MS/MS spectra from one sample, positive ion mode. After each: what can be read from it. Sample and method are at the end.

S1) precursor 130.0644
50.015|38
51.022|100 <C4H3+ (C5H5N lost)>
52.027|9
62.015|12
63.021|4
73.003|3
74.013|7
75.018|3
77.038|6 <C6H5+ phenyl>
90.038|2
101.038|3
ID: C9H7N, seen as [M+H]+. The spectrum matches Quinoline, c1ccc2ncccc2c1 (MSI level 2). Compound class: Organoheterocyclic compounds / Quinolines and derivatives. RT = 81 s

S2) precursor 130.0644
50.015|26
51.022|100 <C4H3+ (C5H5N lost)>
52.025|10
63.022|15 <C5H3+ (C4H5N lost)>
74.016|3
75.023|9
77.036|6
89.034|4
ID: C9H7N, [M+H]+: Quinoline or an isomer (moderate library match). c1ccc2ncccc2c1. (Organoheterocyclic compounds > Quinolines and derivatives). RT = 82 s

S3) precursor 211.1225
51.021|19
65.037|42 <C5H5+>
70.064|24 <C4H8N+>
77.037|100 <C6H5+>
89.039|18 <C7H5+>
101.037|34 <C8H5+>
114.041|20
115.053|66 <C9H7+ (C5H8N2 lost)>
127.053|86 <C10H7+ (C4H8N2 lost)>
128.050|63 <C9H6N+ (C5H9N lost)>
130.062|32
140.047|24 <C10H6N+ (C4H9N lost)>
154.064|88 <C11H8N+ (C3H7N lost)>
155.065|29
ID: Likely formula C14H14N2 ([M+H]+, ion C14H15N2+). Estimated probability 0.94. RT = 83 s.
Ranked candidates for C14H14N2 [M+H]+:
1-propyl-9H-pyrido[3,4-b]indole, CCCc1nccc2c1[nH]c1ccccc12 (41%)
none of these (59%)

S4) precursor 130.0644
50.013|39
51.022|100 <C4H3+ (C5H5N lost)>
52.029|3
61.006|6
62.012|8
63.020|7
65.036|4
74.014|17
75.008|7
75.020|7
85.003|3
89.039|6
ID: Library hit: Quinoline; C9H7N; [M+H]+; c1ccc2ncccc2c1. A positional isomer or stereoisomer could give the same spectrum. (Organoheterocyclic compounds > Quinolines and derivatives). RT = 87 s

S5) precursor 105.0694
50.014|100
51.022|71 <C4H3+ (C4H6 lost)>
62.014|11
74.015|10
ID: Ion formula C8H9+; adduct and structure open. Estimated probability 1.00. RT = 90 s

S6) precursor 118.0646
50.016|51
51.023|24 <C4H3+ (C4H5N lost)>
55.933|20
58.066|6
61.003|15
62.012|21
62.928|8
63.022|100 <C5H3+ (C3H5N lost)>
64.026|15
65.040|35
74.012|5
77.037|6 <C6H5+ (C2H3N lost)>
89.038|29 <C7H5+ (CH3N lost)>
ID: Ion formula C8H8N+; adduct and structure open. Likely class: Indoles and derivatives. Estimated probability 1.00. RT = 90 s

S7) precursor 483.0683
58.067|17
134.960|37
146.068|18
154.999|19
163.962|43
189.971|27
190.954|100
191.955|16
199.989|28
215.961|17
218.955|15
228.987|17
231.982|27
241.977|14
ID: Not annotated. RT = 78 s

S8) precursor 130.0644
50.015|30
51.022|100 <C4H3+ (C5H5N lost)>
52.027|6
62.015|4
63.025|5
73.006|2
74.015|11
75.020|4
76.030|5
77.036|8
86.012|4
ID: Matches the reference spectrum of Quinoline. Formula C9H7N, ion [M+H]+, structure c1ccc2ncccc2c1. Compound class: Organoheterocyclic compounds > Quinolines and derivatives. May be an in-source fragment of S3. RT = 81 s

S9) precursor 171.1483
50.014|7
51.023|80 <C4H3+>
53.037|100 <C4H5+>
55.029|35 <C2H3N2+>
63.022|43 <C5H3+>
65.039|53 <C5H5+>
72.040|27
77.036|97
101.037|5
ID: Likely formula C9H18N2O ([M+H]+, ion C9H19N2O+). Estimated probability 0.91. RT = 97 s

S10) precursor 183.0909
51.021|50 <C4H3+>
53.037|24 <C4H5+>
63.022|85 <C5H3+>
65.038|37 <C5H5+>
75.021|38
77.037|53 <C6H5+>
89.037|100 <C7H5+ (C5H6N2 lost)>
113.038|22 <C9H5+ (C3H6N2 lost)>
115.050|24
126.043|26
127.052|36
139.053|67 <C11H7+ (CH4N2 lost)>
140.048|25 <C10H6N+ (C2H5N lost)>
154.064|26 <C11H8N+ (CH3N lost)>
ID: Likely formula C12H10N2 ([M+H]+, ion C12H11N2+). Estimated probability 0.97. RT = 106 s.
Ranked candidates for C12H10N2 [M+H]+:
5,10-dihydrophenazine, c1ccc2c(c1)Nc1ccccc1N2 (7%)
9H-carbazol-3-amine, Nc1ccc2[nH]c3ccccc3c2c1 (5%)
none of these (88%)

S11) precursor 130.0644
50.015|46
51.022|100 <C4H3+ (C5H5N lost)>
52.025|15
62.012|6
66.034|6
74.013|22
75.023|8
77.038|8 <C6H5+ phenyl>
102.041|5
ID: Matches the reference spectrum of Quinoline. Formula C9H7N, ion [M+H]+, structure c1ccc2ncccc2c1. No standard was run, so an isomer is possible. Belongs to Quinolines and derivatives. RT = 83 s

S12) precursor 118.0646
50.016|36
51.022|100 <C4H3+ (C4H5N lost)>
52.027|11
58.065|19
61.007|33
62.015|84
63.023|60 <C5H3+ (C3H5N lost)>
64.000|20
65.041|25
74.014|5
78.031|13
86.019|3
89.039|60 <C7H5+ (CH3N lost)>
92.044|20
ID: Ion formula C8H8N+; adduct and structure open. Likely class: Indoles and derivatives. Estimated probability 1.00. RT = 89 s

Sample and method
Sample origin: Antarctic bacteria
MS platform: Agilent QTOF
Medium: M2
Dataset: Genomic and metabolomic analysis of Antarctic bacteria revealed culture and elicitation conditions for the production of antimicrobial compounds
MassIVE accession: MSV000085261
